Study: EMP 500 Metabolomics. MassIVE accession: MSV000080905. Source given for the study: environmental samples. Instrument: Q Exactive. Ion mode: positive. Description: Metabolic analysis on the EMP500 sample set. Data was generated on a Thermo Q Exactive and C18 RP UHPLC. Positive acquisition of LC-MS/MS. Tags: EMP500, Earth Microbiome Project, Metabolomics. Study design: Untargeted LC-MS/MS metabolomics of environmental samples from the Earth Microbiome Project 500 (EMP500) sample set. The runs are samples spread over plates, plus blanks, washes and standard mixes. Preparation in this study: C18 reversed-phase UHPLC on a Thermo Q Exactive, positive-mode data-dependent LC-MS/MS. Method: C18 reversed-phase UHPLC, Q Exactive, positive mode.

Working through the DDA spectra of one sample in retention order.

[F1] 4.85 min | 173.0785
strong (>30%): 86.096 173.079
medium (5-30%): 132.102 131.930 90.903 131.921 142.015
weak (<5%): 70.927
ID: No annotation.

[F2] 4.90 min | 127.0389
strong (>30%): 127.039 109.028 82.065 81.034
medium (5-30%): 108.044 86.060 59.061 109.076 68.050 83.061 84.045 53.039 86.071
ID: Composition C6H7O3+; not identified further. Estimated probability 1.00.
Assigned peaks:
  m/z 53.039 C4H5+ (C2H2O3 lost)
  m/z 81.034 C5H5O+ (CH2O2 lost)
  m/z 109.028 C6H5O2+ (H2O lost)
  m/z 127.039 C6H7O3+ (precursor)

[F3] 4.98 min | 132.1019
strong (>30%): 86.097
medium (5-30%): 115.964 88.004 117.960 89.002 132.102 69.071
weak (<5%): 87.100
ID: C6H14NO2+; most likely C6H13NO2 as [M+H]+. No structure assigned. Class: Carboxylic acids and derivatives. Estimated probability 0.97.
Structure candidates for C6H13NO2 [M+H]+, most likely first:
  Leucine, CC(C)CC(N)C(=O)O (0.13)
  Isoleucine, CCC(C)C(N)C(=O)O (0.06)
  Norleucine, CCCCC(N)C(=O)O (0.04)
  something else (0.77)
Assigned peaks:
  m/z 69.071 C5H9+ (CH5NO2 lost)
  m/z 86.097 C5H12N+ (CH2O2 lost)
  m/z 132.102 C6H14NO2+ (precursor)

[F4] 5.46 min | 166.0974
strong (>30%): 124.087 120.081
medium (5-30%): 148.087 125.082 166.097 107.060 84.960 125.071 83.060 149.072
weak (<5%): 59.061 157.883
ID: C8H12N3O+; most likely C8H11N3O as [M+H]+. No structure assigned. Estimated probability 0.83.
Structure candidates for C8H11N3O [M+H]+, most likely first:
  N-(2,5-dimethylpyrimidin-4-yl)acetamide, CC(=O)Nc1nc(C)ncc1C (in silico) (0.09)
  CC(=O)Nc1cnc(C)nc1C (in silico) (0.04)
  CC(=O)Nc1nc(C)cnc1C (in silico) (0.04)
  something else (0.83)
Assigned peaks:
  m/z 59.061 C2H7N2+ (C6H5NO lost)
  m/z 83.060 C4H7N2+ (C4H5NO lost)
  m/z 107.060 C6H7N2+ (C2H5NO lost)
  m/z 124.087 C6H10N3+ (C2H2O lost)
  m/z 125.071 C6H9N2O+ (C2H3N lost)
  m/z 148.087 C8H10N3+ (H2O lost)
  m/z 149.072 C8H9N2O+ (NH3 lost)
  m/z 166.097 C8H12N3O+ (precursor)

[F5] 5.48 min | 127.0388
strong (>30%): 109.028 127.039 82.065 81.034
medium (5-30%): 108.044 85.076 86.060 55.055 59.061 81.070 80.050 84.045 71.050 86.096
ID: Composition C6H7O3+; not identified further. Estimated probability 1.00.
Assigned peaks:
  m/z 55.055 C4H7+ (C2O3 lost)
  m/z 71.050 C4H7O+ (C2O2 lost)
  m/z 81.034 C5H5O+ (CH2O2 lost)
  m/z 109.028 C6H5O2+ (H2O lost)
  m/z 127.039 C6H7O3+ (precursor)

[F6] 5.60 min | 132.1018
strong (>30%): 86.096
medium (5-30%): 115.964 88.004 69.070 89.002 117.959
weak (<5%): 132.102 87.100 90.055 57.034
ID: C6H14NO2+; most likely C6H13NO2 as [M+H]+. No structure assigned. Class: Carboxylic acids and derivatives. Estimated probability 0.98.
Structure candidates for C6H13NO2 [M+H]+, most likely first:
  Leucine, CC(C)CC(N)C(=O)O (0.13)
  Isoleucine, CCC(C)C(N)C(=O)O (0.06)
  Norleucine, CCCCC(N)C(=O)O (0.04)
  something else (0.77)
Assigned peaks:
  m/z 69.070 C5H9+ (CH5NO2 lost)
  m/z 86.096 C5H12N+ (CH2O2 lost)
  m/z 132.102 C6H14NO2+ (precursor)

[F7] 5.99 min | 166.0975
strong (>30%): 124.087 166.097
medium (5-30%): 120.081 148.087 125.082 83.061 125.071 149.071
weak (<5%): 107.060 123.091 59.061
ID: C8H12N3O+; most likely C8H11N3O as [M+H]+. No structure assigned. Estimated probability 0.87.
Structure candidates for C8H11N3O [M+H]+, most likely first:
  N-(2,5-dimethylpyrimidin-4-yl)acetamide, CC(=O)Nc1nc(C)ncc1C (in silico) (0.09)
  CC(=O)Nc1cnc(C)nc1C (in silico) (0.04)
  CC(=O)Nc1nc(C)cnc1C (in silico) (0.04)
  something else (0.83)
Assigned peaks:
  m/z 83.061 C4H7N2+ (C4H5NO lost)
  m/z 107.060 C6H7N2+ (C2H5NO lost)
  m/z 123.091 C7H11N2+ (HNCO lost)
  m/z 124.087 C6H10N3+ (C2H2O lost)
  m/z 125.071 C6H9N2O+ (C2H3N lost)
  m/z 148.087 C8H10N3+ (H2O lost)
  m/z 149.071 C8H9N2O+ (NH3 lost)
  m/z 166.097 C8H12N3O+ (precursor)

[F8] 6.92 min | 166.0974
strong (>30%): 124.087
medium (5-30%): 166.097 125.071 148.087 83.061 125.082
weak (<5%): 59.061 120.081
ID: C8H12N3O+; most likely C8H11N3O as [M+H]+. No structure assigned. Estimated probability 0.88.
Structure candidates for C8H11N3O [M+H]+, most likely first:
  N-(2,5-dimethylpyrimidin-4-yl)acetamide, CC(=O)Nc1nc(C)ncc1C (in silico) (0.09)
  CC(=O)Nc1cnc(C)nc1C (in silico) (0.04)
  CC(=O)Nc1nc(C)cnc1C (in silico) (0.04)
  something else (0.83)
Assigned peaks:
  m/z 83.061 C4H7N2+ (C4H5NO lost)
  m/z 124.087 C6H10N3+ (C2H2O lost)
  m/z 125.071 C6H9N2O+ (C2H3N lost)
  m/z 148.087 C8H10N3+ (H2O lost)
  m/z 166.097 C8H12N3O+ (precursor)

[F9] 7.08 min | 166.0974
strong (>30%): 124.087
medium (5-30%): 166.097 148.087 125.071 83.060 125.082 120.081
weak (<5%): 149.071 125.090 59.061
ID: C8H12N3O+; most likely C8H11N3O as [M+H]+. No structure assigned. Estimated probability 0.88.
Structure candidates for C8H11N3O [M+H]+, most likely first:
  N-(2,5-dimethylpyrimidin-4-yl)acetamide, CC(=O)Nc1nc(C)ncc1C (in silico) (0.09)
  CC(=O)Nc1cnc(C)nc1C (in silico) (0.04)
  CC(=O)Nc1nc(C)cnc1C (in silico) (0.04)
  something else (0.83)
Assigned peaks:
  m/z 83.060 C4H7N2+ (C4H5NO lost)
  m/z 124.087 C6H10N3+ (C2H2O lost)
  m/z 125.071 C6H9N2O+ (C2H3N lost)
  m/z 148.087 C8H10N3+ (H2O lost)
  m/z 166.097 C8H12N3O+ (precursor)

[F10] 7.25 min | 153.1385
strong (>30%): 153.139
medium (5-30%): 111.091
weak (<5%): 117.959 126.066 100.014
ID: Composition C9H17N2+; not identified further. Estimated probability 0.99.
Assigned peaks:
  m/z 111.091 C6H11N2+ (C3H6 lost)
  m/z 153.139 C9H17N2+ (precursor)

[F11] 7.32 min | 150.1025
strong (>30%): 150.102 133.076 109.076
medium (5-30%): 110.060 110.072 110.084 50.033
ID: Composition C8H12N3+; not identified further. Estimated probability 1.00.
Assigned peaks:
  m/z 109.076 C6H9N2+ (C2H3N lost)
  m/z 110.072 C5H8N3+ (C3H4 lost)
  m/z 133.076 C8H9N2+ (NH3 lost)
  m/z 150.102 C8H12N3+ (precursor)

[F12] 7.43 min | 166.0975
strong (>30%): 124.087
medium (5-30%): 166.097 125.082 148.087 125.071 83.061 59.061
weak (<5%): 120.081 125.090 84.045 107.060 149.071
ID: C8H12N3O+; most likely C8H11N3O as [M+H]+. No structure assigned. Estimated probability 0.89.
Structure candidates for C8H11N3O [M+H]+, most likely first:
  N-(2,5-dimethylpyrimidin-4-yl)acetamide, CC(=O)Nc1nc(C)ncc1C (in silico) (0.09)
  CC(=O)Nc1cnc(C)nc1C (in silico) (0.04)
  CC(=O)Nc1nc(C)cnc1C (in silico) (0.04)
  something else (0.83)
Assigned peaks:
  m/z 59.061 C2H7N2+ (C6H5NO lost)
  m/z 83.061 C4H7N2+ (C4H5NO lost)
  m/z 124.087 C6H10N3+ (C2H2O lost)
  m/z 125.071 C6H9N2O+ (C2H3N lost)
  m/z 148.087 C8H10N3+ (H2O lost)
  m/z 166.097 C8H12N3O+ (precursor)
